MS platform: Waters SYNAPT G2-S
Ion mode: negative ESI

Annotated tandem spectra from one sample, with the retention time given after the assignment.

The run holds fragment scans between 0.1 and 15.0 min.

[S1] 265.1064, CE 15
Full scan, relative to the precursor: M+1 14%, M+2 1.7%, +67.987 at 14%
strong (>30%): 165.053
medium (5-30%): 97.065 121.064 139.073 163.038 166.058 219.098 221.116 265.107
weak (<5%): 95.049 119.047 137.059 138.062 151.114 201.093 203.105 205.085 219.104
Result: Ion formula C12H18NaO5-; adduct and structure open. This ion alone may not settle the call. Confidence 0.98. RT 5.19 min.
Fragment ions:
- 97.065 C6H9O-
- 121.064 C6H10NaO-
- 151.114 C10H15O-
- 163.038 C7H8NaO3-
- 165.053 C7H10NaO3-
- 221.116 C11H18NaO3- (CO2 lost)
- 265.107 C12H18NaO5- (precursor)

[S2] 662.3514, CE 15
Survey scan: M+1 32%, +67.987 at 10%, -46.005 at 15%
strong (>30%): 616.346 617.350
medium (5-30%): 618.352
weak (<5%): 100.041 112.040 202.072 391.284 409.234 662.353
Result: Ion formula C33H53NNaO11-; adduct and structure open. This ion alone may not settle the call. Confidence 0.95. RT 6.81 min.
Fragment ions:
- 616.346 C32H51NNaO9- (CH2O2 lost)
- 662.353 C33H53NNaO11- (precursor)

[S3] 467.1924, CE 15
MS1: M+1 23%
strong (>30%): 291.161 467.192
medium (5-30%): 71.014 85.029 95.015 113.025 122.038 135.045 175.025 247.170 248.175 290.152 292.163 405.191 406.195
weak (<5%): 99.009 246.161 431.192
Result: Likely formula C23H32O10 ([M-H]-, ion C23H31O10-). Confidence 0.95. RT 6.66 min.
Fragment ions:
- 71.014 C3H3O2-
- 85.029 C4H5O2-
- 95.015 C5H3O2-
- 113.025 C5H5O3-
- 135.045 C8H7O2-
- 175.025 C6H7O6-
- 247.170 C16H23O2-
- 291.161 C17H23O4-
- 405.191 C22H29O7- (CH2O3 lost)
- 467.192 C23H31O10- (precursor)

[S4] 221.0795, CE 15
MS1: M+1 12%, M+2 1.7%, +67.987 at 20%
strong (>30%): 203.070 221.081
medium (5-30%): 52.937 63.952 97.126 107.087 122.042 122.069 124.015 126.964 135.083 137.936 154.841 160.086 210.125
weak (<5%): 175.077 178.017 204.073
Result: Ion formula C10H14NaO4-; adduct and structure open. This ion alone may not settle the call. Confidence 0.97. RT 5.29 min.
Fragment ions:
- 107.087 C8H11-
- 135.083 C9H11O- (CH3NaO3 lost)
- 203.070 C10H12NaO3- (H2O lost)
- 221.081 C10H14NaO4- (precursor)

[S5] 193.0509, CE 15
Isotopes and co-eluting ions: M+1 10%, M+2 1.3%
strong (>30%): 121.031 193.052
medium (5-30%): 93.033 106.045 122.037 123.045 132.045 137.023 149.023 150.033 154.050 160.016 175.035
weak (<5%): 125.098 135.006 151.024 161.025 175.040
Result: Ion formula C10H9O4-; adduct and structure open. Confidence 0.95. RT 3.19 min.
Fragment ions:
- 93.033 C6H5O-
- 121.031 C7H5O2- (C3H4O2 lost)
- 123.045 C7H7O2- (C3H2O2 lost)
- 161.025 C9H5O3- (CH4O lost)
- 175.040 C10H7O3- (H2O lost)
- 193.052 C10H9O4- (precursor)
Possible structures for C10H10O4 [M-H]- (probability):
- 2,7-dihydroxy-2,4-dimethyl-3(2H)-benzofuranone, Cc1ccc(O)c2c1C(=O)C(C)(O)O2 30%
- O=C1c2c(O)cccc2C(O)CC1O 19%
- 4-hydroxy-6-deoxyscytalone, O=C1CC(O)C(O)c2cccc(O)c21 11%
- not listed 40%

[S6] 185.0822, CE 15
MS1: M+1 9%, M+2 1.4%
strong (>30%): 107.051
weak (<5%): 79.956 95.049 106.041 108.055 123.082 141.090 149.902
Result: Likely formula C9H14O4 ([M-H]-, ion C9H13O4-). Confidence 0.93. RT 3.18 min.
Fragment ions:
- 107.051 C7H7O- (C2H6O3 lost)
Possible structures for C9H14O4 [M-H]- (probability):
- 1,1-Cyclopentanediacetic acid, O=C(O)CC1(CC(=O)O)CCCC1 6%
- 2-[3-(carboxymethyl)cyclopentyl]acetic acid, O=C(O)CC1CCC(CC(=O)O)C1 4%
- not listed 90%

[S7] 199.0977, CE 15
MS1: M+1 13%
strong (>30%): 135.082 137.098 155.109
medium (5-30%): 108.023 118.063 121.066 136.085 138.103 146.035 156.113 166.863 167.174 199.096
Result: Likely formula C10H16O4 ([M-H]-, ion C10H15O4-). Confidence 0.98. RT 4.89 min.
Fragment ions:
- 121.066 C8H9O- (C2H6O3 lost)
- 135.082 C9H11O- (CH2O2 + H2O lost)
- 137.098 C9H13O- (CH2O3 lost)
- 155.109 C9H15O2- (CO2 lost)
- 199.096 C10H15O4- (precursor)

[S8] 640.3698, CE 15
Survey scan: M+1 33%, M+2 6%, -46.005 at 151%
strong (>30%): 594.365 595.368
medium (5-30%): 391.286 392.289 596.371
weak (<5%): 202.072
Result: Ion formula C33H54NO11-; adduct and structure open. Confidence 1.00. RT 6.80 min.
Fragment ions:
- 391.286 C24H39O4-
- 594.365 C32H52NO9- (CH2O2 lost)

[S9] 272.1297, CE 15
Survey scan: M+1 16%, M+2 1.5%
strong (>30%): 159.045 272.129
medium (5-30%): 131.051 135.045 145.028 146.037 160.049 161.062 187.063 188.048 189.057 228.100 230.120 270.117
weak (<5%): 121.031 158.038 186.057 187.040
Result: Likely formula C16H19NO3 ([M-H]-, ion C16H18NO3-). Confidence 0.92. RT 6.47 min.
Fragment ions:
- 121.031 C7H5O2-
- 131.051 C9H7O-
- 135.045 C8H7O2-
- 159.045 C10H7O2-
- 161.062 C10H9O2-
- 186.057 C11H8NO2- (C5H10O lost)
- 187.040 C11H7O3- (C5H11N lost)
- 189.057 C11H9O3- (C5H9N lost)
- 230.120 C14H16NO2- (C2H2O lost)
- 272.129 C16H18NO3- (precursor)
Possible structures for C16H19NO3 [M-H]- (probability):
- O=C(C=CC=Cc1ccc(O)c(O)c1)N1CCCCC1 26%
- not listed 74%

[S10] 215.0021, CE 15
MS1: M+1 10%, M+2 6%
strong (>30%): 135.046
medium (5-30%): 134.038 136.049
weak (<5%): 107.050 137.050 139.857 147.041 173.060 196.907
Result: Likely formula C8H8O5S ([M-H]-, ion C8H7O5S-). Confidence 1.00. RT 3.54 min.
Fragment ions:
- 135.046 C8H7O2- (SO3 lost)
Possible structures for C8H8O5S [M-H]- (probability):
- (5-ethenyl-2-hydroxyphenyl)oxidanesulfonic acid, C=Cc1ccc(O)c(OS(=O)(=O)O)c1 21%
- (4-ethenyl-2-hydroxyphenyl) hydrogen sulfate, C=Cc1ccc(OS(=O)(=O)O)c(O)c1 (in silico) 5%
- not listed 74%

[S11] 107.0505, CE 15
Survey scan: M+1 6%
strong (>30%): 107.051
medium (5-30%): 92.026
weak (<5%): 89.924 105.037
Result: Ion formula C7H7O-; adduct and structure open. Confidence 0.97. RT 2.85 min.

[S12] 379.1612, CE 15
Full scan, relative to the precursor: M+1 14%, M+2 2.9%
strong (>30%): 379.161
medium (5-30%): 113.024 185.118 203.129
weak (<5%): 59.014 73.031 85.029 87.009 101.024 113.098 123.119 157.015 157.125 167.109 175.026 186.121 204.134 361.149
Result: Likely formula C16H28O10 ([M-H]-, ion C16H27O10-). Confidence 0.92. RT 3.12 min.
Fragment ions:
- 59.014 C2H3O2-
- 73.031 C3H5O2-
- 85.029 C4H5O2-
- 87.009 C3H3O3-
- 101.024 C4H5O3-
- 113.024 C5H5O3-
- 113.098 C7H13O-
- 123.119 C9H15-
- 157.015 C6H5O5-
- 167.109 C10H15O2-
- 175.026 C6H7O6-
- 185.118 C10H17O3-
- 203.129 C10H19O4-
- 361.149 C16H25O9- (H2O lost)
- 379.161 C16H27O10- (precursor)

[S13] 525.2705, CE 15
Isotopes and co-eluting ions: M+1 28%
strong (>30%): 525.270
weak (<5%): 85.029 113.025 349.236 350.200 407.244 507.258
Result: Likely formula C27H42O10 ([M-H]-, ion C27H41O10-). Confidence 0.93. RT 6.32 min.
Fragment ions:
- 85.029 C4H5O2-
- 113.025 C5H5O3-
- 349.236 C21H33O4-
- 407.244 C23H35O6-
- 507.258 C27H39O9- (H2O lost)
- 525.270 C27H41O10- (precursor)

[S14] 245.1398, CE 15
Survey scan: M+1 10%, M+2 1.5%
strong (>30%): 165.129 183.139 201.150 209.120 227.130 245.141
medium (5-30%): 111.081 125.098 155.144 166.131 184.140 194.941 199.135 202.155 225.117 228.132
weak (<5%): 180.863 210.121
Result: Ion formula C12H21O5-; adduct and structure open. Confidence 1.00. RT 4.68 min.
Fragment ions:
- 111.081 C7H11O-
- 125.098 C8H13O-
- 155.144 C10H19O- (C2H2O4 lost)
- 165.129 C11H17O- (CH4O4 lost)
- 183.139 C11H19O2- (CH2O3 lost)
- 199.135 C11H19O3- (CH2O2 lost)
- 201.150 C11H21O3- (CO2 lost)
- 209.120 C12H17O3- (2 H2O lost)
- 227.130 C12H19O4- (H2O lost)

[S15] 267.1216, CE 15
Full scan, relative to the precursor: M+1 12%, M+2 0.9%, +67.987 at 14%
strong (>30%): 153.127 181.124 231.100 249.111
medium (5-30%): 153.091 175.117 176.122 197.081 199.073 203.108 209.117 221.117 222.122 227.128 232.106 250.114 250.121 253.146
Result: Ion formula C12H20NaO5-; adduct and structure open. This ion alone may not settle the call. Confidence 0.91. RT 4.70 min.
Fragment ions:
- 153.091 C7H14NaO2-
- 153.127 C8H18NaO-
- 181.124 C11H17O2- (CH3NaO3 lost)
- 221.117 C11H18NaO3- (CH2O2 lost)
- 249.111 C12H18NaO4- (H2O lost)

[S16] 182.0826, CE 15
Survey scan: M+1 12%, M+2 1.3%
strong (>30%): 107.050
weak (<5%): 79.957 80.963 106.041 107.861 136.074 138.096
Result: Ion formula probably C9H12NO3-. Confidence 0.84. RT 2.94 min.
Fragment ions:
- 107.050 C7H7O- (C2H5NO2 lost)

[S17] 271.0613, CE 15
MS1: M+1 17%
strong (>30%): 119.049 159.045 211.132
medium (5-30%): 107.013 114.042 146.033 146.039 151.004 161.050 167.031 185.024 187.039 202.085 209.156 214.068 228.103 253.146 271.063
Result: Ion formula C15H11O5-; adduct and structure open. Confidence 0.92. RT 6.61 min.
Fragment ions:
- 119.049 C8H7O-
- 159.045 C10H7O2-
- 187.039 C11H7O3- (C4H4O2 lost)
- 271.063 C15H11O5- (precursor)

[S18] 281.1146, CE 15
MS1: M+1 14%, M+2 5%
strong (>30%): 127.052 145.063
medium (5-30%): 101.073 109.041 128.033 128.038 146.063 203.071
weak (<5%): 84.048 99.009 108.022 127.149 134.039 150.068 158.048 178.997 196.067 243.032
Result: Likely formula C13H18N2O5 ([M-H]-, ion C13H17N2O5-). Confidence 0.97. RT 3.07 min.
Fragment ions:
- 101.073 C4H9N2O-
- 109.041 C5H5N2O-
- 127.052 C5H7N2O2-
- 145.063 C5H9N2O3-
- 203.071 C12H11O3- (CH6N2O2 lost)
Possible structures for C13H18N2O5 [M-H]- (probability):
- COc1cc(CNC(CCC(N)=O)C(=O)O)ccc1O 50%
- NC(=O)CCC(NCCc1ccc(O)c(O)c1)C(=O)O 12%
- NC(CCC(=O)NCCc1ccc(O)c(O)c1)C(=O)O 4%
- not listed 34%

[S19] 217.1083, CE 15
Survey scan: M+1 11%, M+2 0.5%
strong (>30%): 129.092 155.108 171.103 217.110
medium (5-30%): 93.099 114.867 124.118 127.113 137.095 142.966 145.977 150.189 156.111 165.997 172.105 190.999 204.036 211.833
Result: Ion formula C10H17O5-; adduct and structure open. Confidence 0.90. RT 3.26 min.
Fragment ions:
- 127.113 C8H15O- (C2H2O4 lost)
- 129.092 C7H13O2- (C3H4O3 lost)
- 155.108 C9H15O2- (CH2O3 lost)
- 171.103 C9H15O3- (CH2O2 lost)
- 217.110 C10H17O5- (precursor)

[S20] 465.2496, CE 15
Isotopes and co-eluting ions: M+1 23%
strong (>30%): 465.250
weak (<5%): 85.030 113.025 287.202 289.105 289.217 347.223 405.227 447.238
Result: Ion formula C25H37O8-; adduct and structure open. Confidence 0.99. RT 7.13 min.
Fragment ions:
- 85.030 C4H5O2-
- 113.025 C5H5O3-
- 287.202 C19H27O2-
- 289.217 C19H29O2-
- 347.223 C21H31O4-
- 405.227 C23H33O6- (C2H4O2 lost)
- 447.238 C25H35O7- (H2O lost)
- 465.250 C25H37O8- (precursor)

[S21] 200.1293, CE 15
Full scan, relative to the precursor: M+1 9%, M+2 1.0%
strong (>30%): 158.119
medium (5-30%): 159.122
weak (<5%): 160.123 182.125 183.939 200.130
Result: Likely formula C10H19NO3 ([M-H]-, ion C10H18NO3-). Confidence 0.99. RT 6.50 min.
Fragment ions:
- 158.119 C8H16NO2- (C2H2O lost)
- 200.130 C10H18NO3- (precursor)
Possible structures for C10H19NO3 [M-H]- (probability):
- N-Acetylaminooctanoic acid, CCCCCCC(NC(C)=O)C(=O)O 15%
- 2-acetamido-6-methylheptanoic acid, CC(=O)NC(CCCC(C)C)C(=O)O 3%
- not listed 82%

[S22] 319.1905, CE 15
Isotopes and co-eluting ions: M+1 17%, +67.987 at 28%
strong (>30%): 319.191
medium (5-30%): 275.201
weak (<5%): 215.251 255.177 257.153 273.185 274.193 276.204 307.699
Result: Ion formula C19H27O4-; adduct and structure open. Confidence 0.94. RT 4.82 min.
Fragment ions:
- 255.177 C18H23O- (CH2O2 + H2O lost)
- 257.153 C17H21O2- (C2H6O2 lost)
- 273.185 C18H25O2- (CH2O2 lost)
- 275.201 C18H27O2- (CO2 lost)
- 319.191 C19H27O4- (precursor)

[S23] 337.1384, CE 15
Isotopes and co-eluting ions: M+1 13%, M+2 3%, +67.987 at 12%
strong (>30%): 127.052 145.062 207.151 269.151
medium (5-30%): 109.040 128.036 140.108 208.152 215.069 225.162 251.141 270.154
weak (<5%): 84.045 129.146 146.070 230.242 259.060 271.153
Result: Likely formula C13H22N2O4 ([M-H+HCOONa]-, ion C14H22N2NaO6-). This ion alone may not settle the call. Confidence 0.93. RT 4.51 min.
Fragment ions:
- 109.040 C5H5N2O-
- 128.036 C5H6NO3-
- 140.108 C8H14NO-
- 207.151 C12H19N2O-
- 225.162 C12H21N2O2-
- 251.141 C13H19N2O3- (CH3NaO3 lost)

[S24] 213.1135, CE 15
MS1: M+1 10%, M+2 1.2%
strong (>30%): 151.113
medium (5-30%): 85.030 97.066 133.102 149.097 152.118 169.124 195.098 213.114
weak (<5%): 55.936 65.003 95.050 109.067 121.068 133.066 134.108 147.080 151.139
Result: Ion formula C11H17O4-; adduct and structure open. Confidence 1.00. RT 6.31 min.
Fragment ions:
- 85.030 C4H5O2-
- 97.066 C6H9O-
- 109.067 C7H9O-
- 133.102 C10H13- (CH4O4 lost)
- 147.080 C10H11O- (CH6O3 lost)
- 149.097 C10H13O- (CH2O2 + H2O lost)
- 151.113 C10H15O- (CH2O3 lost)
- 169.124 C10H17O2- (CO2 lost)
- 213.114 C11H17O4- (precursor)

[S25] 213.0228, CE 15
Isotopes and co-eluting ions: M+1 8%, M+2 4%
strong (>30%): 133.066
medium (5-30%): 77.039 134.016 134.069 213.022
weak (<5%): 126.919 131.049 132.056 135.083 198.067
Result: Likely formula C9H10O4S ([M-H]-, ion C9H9O4S-). Likely class: Organic sulfuric acids and derivatives. Confidence 0.93. RT 5.84 min.
Fragment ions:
- 77.039 C6H5-
- 133.066 C9H9O- (SO3 lost)
- 213.022 C9H9O4S- (precursor)
Possible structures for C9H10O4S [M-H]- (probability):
- (3-prop-2-enylphenyl) hydrogen sulfate, C=CCc1cccc(OS(=O)(=O)O)c1 12%
- (4-prop-1-enylphenyl) hydrogen sulfate, CC=Cc1ccc(OS(=O)(=O)O)cc1 (in silico) 4%
- not listed 84%

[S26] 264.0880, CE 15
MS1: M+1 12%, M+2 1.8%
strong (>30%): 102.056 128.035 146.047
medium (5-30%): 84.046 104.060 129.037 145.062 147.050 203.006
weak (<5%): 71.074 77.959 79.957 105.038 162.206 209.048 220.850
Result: [M-H]- of C13H15NO5: N-Phenylacetylglutamic acid, O=C(O)CCC(NC(=O)Cc1ccccc1)C(=O)O. Confidence 0.91. RT 2.80 min.
Fragment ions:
- 84.046 C4H6NO-
- 102.056 C4H8NO2-
- 128.035 C5H6NO3-
- 146.047 C5H8NO4- (piece *NC(CCC(=O)O)C(=O)O)
Possible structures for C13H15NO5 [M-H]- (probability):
- N-Phenylacetylglutamic acid, O=C(O)CCC(NC(=O)Cc1ccccc1)C(=O)O 91%
- not listed 9%

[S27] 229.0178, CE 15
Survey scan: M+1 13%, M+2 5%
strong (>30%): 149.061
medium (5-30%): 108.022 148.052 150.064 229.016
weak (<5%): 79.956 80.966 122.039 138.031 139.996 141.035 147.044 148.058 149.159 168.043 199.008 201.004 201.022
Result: Likely formula C9H10O5S ([M-H]-, ion C9H9O5S-). Confidence 0.96. RT 5.17 min.
Fragment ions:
- 149.061 C9H9O2- (SO3 lost)
- 201.022 C8H9O4S- (CO lost)
- 229.016 C9H9O5S- (precursor)
Possible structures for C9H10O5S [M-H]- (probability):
- [2-hydroxy-5-(prop-2-en-1-yl)phenyl]oxidanesulfonic acid, C=CCc1ccc(O)c(OS(=O)(=O)O)c1 14%
- 4-allylpyrocatechol sulfate, C=CCc1ccc(OS(=O)(=O)O)c(O)c1 7%
- not listed 79%
